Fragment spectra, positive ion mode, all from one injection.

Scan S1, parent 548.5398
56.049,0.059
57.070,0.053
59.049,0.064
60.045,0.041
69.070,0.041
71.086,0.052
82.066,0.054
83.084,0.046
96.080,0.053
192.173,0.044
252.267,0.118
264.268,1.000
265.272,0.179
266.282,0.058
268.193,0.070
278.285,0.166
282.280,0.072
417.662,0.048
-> Level 3: Cer 18:1;O2/18:0 | C36H71NO3 | [M+H-H2O]+. RT = 4.2 min.
Assigned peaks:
282.280 C18H36NO+
278.285 C19H36N+
266.282 C18H36N+
264.268 C18H34N+
252.267 C17H34N+
192.173 C13H22N+
96.080 C6H10N+
83.084 C6H11+
82.066 C5H8N+
71.086 C5H11+
69.070 C5H9+
60.045 C2H6NO+
59.049 C3H7O+
57.070 C4H9+
56.049 C3H6N+

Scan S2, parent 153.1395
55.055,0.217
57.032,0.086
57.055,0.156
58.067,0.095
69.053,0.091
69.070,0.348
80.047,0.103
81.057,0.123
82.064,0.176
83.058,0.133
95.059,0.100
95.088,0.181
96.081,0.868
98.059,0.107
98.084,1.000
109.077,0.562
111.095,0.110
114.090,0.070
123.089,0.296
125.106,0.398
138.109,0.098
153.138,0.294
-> Ion formula C9H17N2+; adduct and structure open. RT = 4.3 min.
Assigned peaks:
153.138 precursor
125.106 C7H13N2+ (C2H4 lost)
109.077 C6H9N2+ (C3H8 lost)
96.081 C6H10N+ (C3H7N lost)
82.064 C5H8N+ (C4H9N lost)
69.070 C5H9+ (C4H8N2 lost)
55.055 C4H7+ (C5H10N2 lost)

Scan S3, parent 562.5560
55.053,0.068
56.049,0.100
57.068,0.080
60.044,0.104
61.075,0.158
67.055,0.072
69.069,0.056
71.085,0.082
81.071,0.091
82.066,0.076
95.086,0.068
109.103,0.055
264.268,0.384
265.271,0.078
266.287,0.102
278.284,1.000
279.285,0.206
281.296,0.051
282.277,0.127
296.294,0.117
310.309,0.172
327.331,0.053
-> ceramide; Cer 37:1;O2; C37H73NO3; [M+H-H2O]+. Only the total of carbons and double bonds is known. RT = 4.6 min.
Assigned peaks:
310.309 C20H40NO+
296.294 C19H38NO+
282.277 C18H36NO+
278.284 C19H36N+
264.268 C18H34N+
109.103 C8H13+
95.086 C7H11+
82.066 C5H8N+
81.071 C6H9+
71.085 C5H11+
69.069 C5H9+
67.055 C5H7+
60.044 C2H6NO+
56.049 C3H6N+
55.053 C4H7+

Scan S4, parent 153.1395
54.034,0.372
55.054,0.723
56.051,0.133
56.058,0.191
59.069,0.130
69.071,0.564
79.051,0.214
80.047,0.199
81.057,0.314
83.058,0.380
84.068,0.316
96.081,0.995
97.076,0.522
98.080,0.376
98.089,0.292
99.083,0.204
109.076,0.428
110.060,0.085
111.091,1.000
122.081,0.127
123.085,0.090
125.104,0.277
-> [M+H]+ of C9H16N2. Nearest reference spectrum 1,8-Diazabicyclo[5.4.0]undec-7-ene, C1CCC2=NCCCN2CC1; the fit is partial, so an isomer is as likely. RT = 5.4 min.
Assigned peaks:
111.091 C6H11N2+ (C3H6 lost)
109.076 C6H9N2+ (C3H8 lost)
97.076 C5H9N2+ (C4H8 lost)
96.081 C6H10N+ (C3H7N lost)
69.071 C5H9+ (C4H8N2 lost)
55.054 C4H7+ (C5H10N2 lost)
54.034 C3H4N+ (C6H13N lost)

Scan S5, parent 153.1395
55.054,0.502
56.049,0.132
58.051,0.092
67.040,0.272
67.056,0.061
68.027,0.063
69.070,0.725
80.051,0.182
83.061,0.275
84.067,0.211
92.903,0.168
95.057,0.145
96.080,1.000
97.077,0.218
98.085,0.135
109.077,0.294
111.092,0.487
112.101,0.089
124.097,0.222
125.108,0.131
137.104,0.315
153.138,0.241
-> Tentative: 1,8-Diazabicyclo[5.4.0]undec-7-ene (C9H16N2, [M+H]+), C1CCC2=NCCCN2CC1, or a close isomer. RT = 6.0 min.
Assigned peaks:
153.138 precursor
125.108 C7H13N2+ (C2H4 lost)
111.092 C6H11N2+ (C3H6 lost)
109.077 C6H9N2+ (C3H8 lost)
97.077 C5H9N2+ (C4H8 lost)
96.080 C6H10N+ (C3H7N lost)
83.061 C4H7N2+ (C5H10 lost)
80.051 C5H6N+ (C4H11N lost)
69.070 C5H9+ (C4H8N2 lost)
56.049 C3H6N+ (C6H11N lost)
55.054 C4H7+ (C5H10N2 lost)

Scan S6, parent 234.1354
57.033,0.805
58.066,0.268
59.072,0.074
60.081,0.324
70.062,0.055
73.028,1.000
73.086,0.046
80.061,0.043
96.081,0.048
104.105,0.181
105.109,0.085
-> Ion formula C10H20NO5+; adduct and structure open. RT = 6.0 min.
Assigned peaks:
96.081 C6H10N+
73.028 C3H5O2+
60.081 C3H10N+
58.066 C3H8N+
57.033 C3H5O+
Candidates, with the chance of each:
C[N+](C)(C)CCOC(=O)C(O)CCC(=O)O as [M]+ (in silico) (0.09)
Hydroxypropionylcarnitine, C[N+](C)(C)CC(CC(=O)[O-])OC(=O)CCO as [M+H]+ (0.06)
other (0.85)

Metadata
Source given for the study: Marine sponges, algae and tunicates
Study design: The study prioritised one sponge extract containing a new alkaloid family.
Method: UPLC-QTOF MS/MS, Agilent 6545
Material: marine sponge n-BuOH extract
Extract: n-BuOH partition of EtOH extract
Data set: Marine Specimens Lab
